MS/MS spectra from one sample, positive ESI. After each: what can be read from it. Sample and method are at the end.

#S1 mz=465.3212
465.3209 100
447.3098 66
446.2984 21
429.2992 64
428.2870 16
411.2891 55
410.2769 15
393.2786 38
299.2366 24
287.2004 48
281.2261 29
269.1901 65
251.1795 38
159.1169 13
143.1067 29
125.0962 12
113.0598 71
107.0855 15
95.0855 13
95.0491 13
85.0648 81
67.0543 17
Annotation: Assigned ions: 447.3098 C27H43O5+, 113.0598 C6H9O2+, 85.0648 C5H9O+. The ion is C27H45O6+. Estimated probability 0.99. RT = 5.0 min

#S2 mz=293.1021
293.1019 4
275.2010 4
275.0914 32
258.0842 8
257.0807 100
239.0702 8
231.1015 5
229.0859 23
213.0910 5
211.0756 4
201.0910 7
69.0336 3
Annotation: Losses: H2O (water) to 275.0914, H4O2 (two waters) to 257.0807. Neutral formula C15H16O6 ([M+H]+); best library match Altenuene, SMILES COc1cc(O)c2c(c1)C1=CC(O)C(O)CC1(C)OC2=O. RT = 4.9 min

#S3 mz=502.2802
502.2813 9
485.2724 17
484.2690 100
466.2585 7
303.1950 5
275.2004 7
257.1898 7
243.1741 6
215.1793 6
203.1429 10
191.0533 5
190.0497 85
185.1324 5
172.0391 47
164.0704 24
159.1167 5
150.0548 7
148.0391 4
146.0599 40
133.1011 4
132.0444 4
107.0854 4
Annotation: Fragments: 484.2690 C28H38NO6+, 190.0497 C10H8NO3+, 172.0391 C10H6NO2+, 146.0599 C9H8NO+. The ion is C28H40NO7+. Estimated probability 0.97. RT = 4.9 min

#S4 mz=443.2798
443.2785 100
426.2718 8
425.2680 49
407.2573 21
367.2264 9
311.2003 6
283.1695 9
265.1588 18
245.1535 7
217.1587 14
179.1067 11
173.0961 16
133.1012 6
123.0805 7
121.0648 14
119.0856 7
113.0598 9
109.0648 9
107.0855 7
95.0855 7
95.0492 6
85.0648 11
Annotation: Main product ions: 425.2680 C27H37O4+, 407.2573 C27H35O3+, 265.1588 C19H21O+, 217.1587 C15H21O+, 173.0961 C12H13O+, 121.0648 C8H9O+. The ion is C27H39O5+. Estimated probability 1.00. RT = 5.1 min

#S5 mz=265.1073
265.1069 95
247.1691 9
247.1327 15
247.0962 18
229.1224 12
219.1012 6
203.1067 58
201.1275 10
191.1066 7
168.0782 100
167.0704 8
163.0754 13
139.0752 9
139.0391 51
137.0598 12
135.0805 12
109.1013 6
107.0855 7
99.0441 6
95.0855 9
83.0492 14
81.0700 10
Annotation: Fragment formulas: 247.0962 C14H15O4+, 203.1067 C13H15O2+, 139.0391 C7H7O3+. The ion is C14H17O5+. Estimated probability 1.00. RT = 5.0 min

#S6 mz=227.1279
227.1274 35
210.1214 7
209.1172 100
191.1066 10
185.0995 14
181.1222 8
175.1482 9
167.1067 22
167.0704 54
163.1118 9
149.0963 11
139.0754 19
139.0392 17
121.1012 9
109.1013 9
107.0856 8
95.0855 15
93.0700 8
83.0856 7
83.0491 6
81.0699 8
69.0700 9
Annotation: Peaks explained: 209.1172 C12H17O3+, 167.1067 C10H15O2+, 167.0704 C9H11O3+, 139.0754 C8H11O2+, 139.0392 C7H7O3+, 95.0855 C7H11+. Likely formula C12H18O4 ([M+H]+, ion C12H19O4+). Estimated probability 0.95. RT = 5.0 min.
Ranked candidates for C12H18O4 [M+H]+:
  31% Scopupyrone, COc1cc(C(C)CC(C)O)oc(=O)c1C
  69% something else

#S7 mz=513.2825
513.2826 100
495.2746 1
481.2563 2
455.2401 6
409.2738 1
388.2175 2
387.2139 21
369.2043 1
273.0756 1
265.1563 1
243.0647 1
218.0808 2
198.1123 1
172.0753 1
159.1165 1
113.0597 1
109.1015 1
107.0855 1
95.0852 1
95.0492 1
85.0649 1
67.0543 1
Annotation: Main product ions: 481.2563 C27H38NaO6+, 455.2401 C25H36NaO6+, 387.2139 C21H32NaO5+, 273.0756 C15H13O5+, 113.0597 C6H9O2+, 85.0649 C5H9O+. Likely formula C28H42O7 ([M+Na]+, ion C28H42NaO7+). Estimated probability 0.94. RT = 5.0 min

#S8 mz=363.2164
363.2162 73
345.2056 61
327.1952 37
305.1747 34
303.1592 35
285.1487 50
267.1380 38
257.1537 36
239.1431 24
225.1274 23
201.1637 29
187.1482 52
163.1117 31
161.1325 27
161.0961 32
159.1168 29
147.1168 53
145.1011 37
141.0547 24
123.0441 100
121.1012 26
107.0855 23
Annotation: Assigned ions: 345.2056 C21H29O4+, 285.1487 C18H21O3+, 267.1380 C18H19O2+, 187.1482 C14H19+, 147.1168 C11H15+, 123.0441 C7H7O2+. Likely formula C21H30O5 ([M+H]+, ion C21H31O5+). Estimated probability 0.87. RT = 5.1 min

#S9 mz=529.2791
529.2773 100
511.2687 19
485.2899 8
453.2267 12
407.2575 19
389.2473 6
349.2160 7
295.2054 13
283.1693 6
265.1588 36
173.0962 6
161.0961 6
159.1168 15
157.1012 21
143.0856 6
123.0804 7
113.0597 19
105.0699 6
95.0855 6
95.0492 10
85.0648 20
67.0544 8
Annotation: Main product ions: 511.2687 C30H39O7+, 407.2575 C27H35O3+, 265.1588 C19H21O+, 157.1012 C12H13+, 113.0597 C6H9O2+, 85.0648 C5H9O+. The ion is C30H41O8+. Estimated probability 0.97. RT = 4.9 min

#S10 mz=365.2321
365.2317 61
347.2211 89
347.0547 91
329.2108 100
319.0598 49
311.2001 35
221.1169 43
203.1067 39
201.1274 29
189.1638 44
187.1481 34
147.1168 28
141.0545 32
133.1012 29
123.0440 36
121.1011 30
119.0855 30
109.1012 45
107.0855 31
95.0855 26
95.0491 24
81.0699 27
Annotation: Likely formula C21H32O5 ([M+H]+, ion C21H33O5+). Estimated probability 0.91. RT = 4.9 min

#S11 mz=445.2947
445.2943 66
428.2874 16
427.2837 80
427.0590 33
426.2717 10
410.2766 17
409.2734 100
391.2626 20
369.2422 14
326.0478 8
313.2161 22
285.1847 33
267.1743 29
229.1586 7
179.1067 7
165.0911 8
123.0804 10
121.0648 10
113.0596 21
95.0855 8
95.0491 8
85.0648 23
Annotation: Fragments: 427.2837 C27H39O4+, 409.2734 C27H37O3+, 285.1847 C19H25O2+, 267.1743 C19H23O+. The ion is C27H41O5+. Estimated probability 0.96. RT = 4.9 min

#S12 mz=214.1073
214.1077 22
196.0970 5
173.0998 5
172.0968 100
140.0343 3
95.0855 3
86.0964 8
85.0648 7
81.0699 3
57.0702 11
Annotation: Fragment formulas: 172.0968 C8H14NO3+, 86.0964 C5H12N+, 85.0648 C5H9O+, 57.0702 C4H9+. The ion is C10H16NO4+. Estimated probability 1.00. RT = 5.0 min

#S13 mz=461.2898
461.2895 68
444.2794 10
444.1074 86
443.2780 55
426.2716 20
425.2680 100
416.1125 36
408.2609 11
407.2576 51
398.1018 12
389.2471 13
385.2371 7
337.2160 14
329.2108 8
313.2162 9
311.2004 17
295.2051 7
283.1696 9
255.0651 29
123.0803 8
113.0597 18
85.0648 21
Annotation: Fragment formulas: 443.2780 C27H39O5+, 425.2680 C27H37O4+, 407.2576 C27H35O3+, 85.0648 C5H9O+. The ion is C27H41O6+. Estimated probability 0.98. RT = 5.0 min

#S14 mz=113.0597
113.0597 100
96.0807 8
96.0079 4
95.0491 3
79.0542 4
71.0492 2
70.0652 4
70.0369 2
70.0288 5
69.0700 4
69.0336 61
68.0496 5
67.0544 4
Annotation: Assigned ions: 95.0491 C6H7O+, 69.0700 C5H9+, 69.0336 C4H5O+, 67.0544 C5H7+. The ion is C6H9O2+. Estimated probability 1.00. RT = 4.9 min.
Ranked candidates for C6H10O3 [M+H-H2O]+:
  39% (Hydroxyethyl)methacrylate, C=C(C)C(=O)OCCO
  61% something else

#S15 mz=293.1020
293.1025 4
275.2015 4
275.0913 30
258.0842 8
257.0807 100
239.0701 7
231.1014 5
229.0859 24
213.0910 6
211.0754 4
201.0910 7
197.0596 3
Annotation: Main product ions: 275.0913 C15H15O5+, 257.0807 C15H13O4+, 229.0859 C14H13O3+, 201.0910 C13H13O2+. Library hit: Altenuene; C15H16O6; [M+H]+; COc1cc(O)c2c(c1)C1=CC(O)C(O)CC1(C)OC2=O. RT = 5.1 min

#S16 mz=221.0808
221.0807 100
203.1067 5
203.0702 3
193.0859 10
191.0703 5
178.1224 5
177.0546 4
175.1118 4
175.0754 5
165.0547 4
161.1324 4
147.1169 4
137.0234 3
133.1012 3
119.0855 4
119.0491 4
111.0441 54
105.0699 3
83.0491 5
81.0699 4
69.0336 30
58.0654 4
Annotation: Fragment formulas: 193.0859 C11H13O3+, 111.0441 C6H7O2+, 69.0336 C4H5O+. The ion is C12H13O4+. Estimated probability 0.99. RT = 4.9 min

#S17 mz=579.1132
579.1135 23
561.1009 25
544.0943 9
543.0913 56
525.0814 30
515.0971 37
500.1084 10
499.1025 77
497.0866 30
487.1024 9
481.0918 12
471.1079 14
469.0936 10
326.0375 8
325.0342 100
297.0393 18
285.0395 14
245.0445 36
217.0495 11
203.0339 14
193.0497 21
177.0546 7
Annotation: Fragments: 543.0913 C29H19O11+, 525.0814 C29H17O10+, 515.0971 C28H19O10+, 499.1025 C28H19O9+, 325.0342 C17H9O7+, 245.0445 C13H9O5+. The ion is C29H23O13+. Estimated probability 0.99. RT = 5.0 min

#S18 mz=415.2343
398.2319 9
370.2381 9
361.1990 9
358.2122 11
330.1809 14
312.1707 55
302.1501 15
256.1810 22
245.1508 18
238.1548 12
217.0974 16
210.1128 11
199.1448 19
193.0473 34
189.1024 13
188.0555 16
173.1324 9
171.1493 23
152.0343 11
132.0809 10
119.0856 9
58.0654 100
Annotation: Assigned ions: 312.1707 C18H22N3O2+, 58.0654 C3H8N+. Tentoxin, CC(C)CC1NC(=O)C(C)N(C)C(=O)CNC(=O)C(=Cc2ccccc2)N(C)C1=O or a close isomer (C22H30N4O4, [M+H]+). Estimated probability 0.96. RT = 5.1 min.
Ranked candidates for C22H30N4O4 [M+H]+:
  37% Tentoxin, CC(C)CC1NC(=O)C(C)N(C)C(=O)CNC(=O)C(=Cc2ccccc2)N(C)C1=O
  3% CC(C)CC1NC(=O)C(=Cc2ccccc2)N(C)C(=O)CNC(=O)C(C)N(C)C1=O
  3% CCCCC1NC(=O)C(C)N(C)C(=O)CNC(=O)C(=Cc2ccccc2)N(C)C1=O
  3% CCC(C)C1NC(=O)C(C)N(C)C(=O)CNC(=O)C(=Cc2ccccc2)N(C)C1=O (in silico)
  54% something else

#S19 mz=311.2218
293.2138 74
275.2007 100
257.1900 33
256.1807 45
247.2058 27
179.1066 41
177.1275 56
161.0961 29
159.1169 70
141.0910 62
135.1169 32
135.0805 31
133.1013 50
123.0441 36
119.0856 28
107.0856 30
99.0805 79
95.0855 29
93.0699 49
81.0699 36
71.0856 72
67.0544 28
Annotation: Fragment formulas: 275.2007 C18H27O2+, 159.1169 C12H15+, 99.0805 C6H11O+, 71.0856 C5H11+. The ion is C18H31O4+. Estimated probability 1.00. RT = 4.9 min

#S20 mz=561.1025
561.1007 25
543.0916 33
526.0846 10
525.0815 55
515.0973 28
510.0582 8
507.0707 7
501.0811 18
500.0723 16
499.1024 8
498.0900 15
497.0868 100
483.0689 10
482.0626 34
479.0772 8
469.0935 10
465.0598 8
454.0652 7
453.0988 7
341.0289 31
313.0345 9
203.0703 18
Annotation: Assigned ions: 543.0916 C29H19O11+, 525.0815 C29H17O10+, 515.0973 C28H19O10+, 501.0811 C27H17O10+, 497.0868 C28H17O9+, 341.0289 C17H9O8+. Likely formula C29H20O12 ([M+H]+, ion C29H21O12+). Estimated probability 0.95. RT = 4.9 min

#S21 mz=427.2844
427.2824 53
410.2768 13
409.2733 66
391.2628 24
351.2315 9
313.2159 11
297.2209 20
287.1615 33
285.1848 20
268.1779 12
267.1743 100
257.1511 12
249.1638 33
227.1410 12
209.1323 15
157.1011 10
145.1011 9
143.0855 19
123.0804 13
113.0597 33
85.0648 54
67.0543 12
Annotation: The ion is C27H39O4+. Class: Steroids and steroid derivatives. Estimated probability 0.99. RT = 4.9 min

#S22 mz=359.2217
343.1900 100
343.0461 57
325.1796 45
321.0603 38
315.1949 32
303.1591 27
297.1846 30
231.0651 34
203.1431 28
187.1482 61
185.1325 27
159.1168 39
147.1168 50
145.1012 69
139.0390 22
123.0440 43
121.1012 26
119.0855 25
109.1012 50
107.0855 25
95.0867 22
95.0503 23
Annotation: Peaks explained: 343.1900 C21H27O4+, 145.1012 C11H13+. The ion is C22H31O4+. Estimated probability 1.00. RT = 4.9 min

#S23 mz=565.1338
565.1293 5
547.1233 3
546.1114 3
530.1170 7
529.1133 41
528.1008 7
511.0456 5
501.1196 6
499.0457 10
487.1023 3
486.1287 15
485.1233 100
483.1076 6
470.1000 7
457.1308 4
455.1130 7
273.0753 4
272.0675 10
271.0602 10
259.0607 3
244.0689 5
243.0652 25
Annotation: Peaks explained: 529.1133 C29H21O10+, 485.1233 C28H21O8+. Likely formula C29H24O12 ([M+H]+, ion C29H25O12+). Estimated probability 0.99. RT = 5.1 min.
Ranked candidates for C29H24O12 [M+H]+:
  13% COc1cc(O)c(C(=O)O)c(-c2c(C)cc(O)c(O)c2-c2c(O)c(O)cc(C)c2-c2cc(O)cc(O)c2C(=O)O)c1 (in silico)
  87% something else

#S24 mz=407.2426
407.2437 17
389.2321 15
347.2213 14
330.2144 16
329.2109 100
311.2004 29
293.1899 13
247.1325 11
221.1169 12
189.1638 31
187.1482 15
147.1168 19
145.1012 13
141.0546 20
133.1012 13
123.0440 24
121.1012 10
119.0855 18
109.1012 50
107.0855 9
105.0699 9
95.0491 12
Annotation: Assigned ions: 329.2109 C21H29O3+, 311.2004 C21H27O2+, 189.1638 C14H21+, 141.0546 C7H9O3+, 123.0440 C7H7O2+, 109.1012 C8H13+. The ion is C23H35O6+. Estimated probability 0.98. RT = 5.1 min

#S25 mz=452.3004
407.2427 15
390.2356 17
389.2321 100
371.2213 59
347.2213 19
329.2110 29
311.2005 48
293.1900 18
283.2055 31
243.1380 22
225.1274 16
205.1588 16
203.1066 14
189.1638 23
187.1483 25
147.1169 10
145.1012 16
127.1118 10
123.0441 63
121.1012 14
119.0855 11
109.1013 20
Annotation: Peaks explained: 389.2321 C23H33O5+, 123.0441 C7H7O2+. Likely formula C25H38O6 ([M+NH4]+, ion C25H42NO6+). Estimated probability 0.97. RT = 5.0 min

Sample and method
Organism or sample type: Alternaria
Acquired on: Q Exactive
Run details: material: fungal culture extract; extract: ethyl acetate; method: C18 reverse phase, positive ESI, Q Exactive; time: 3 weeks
Dataset: Chemical and Genetic Fungal Diversity
Repository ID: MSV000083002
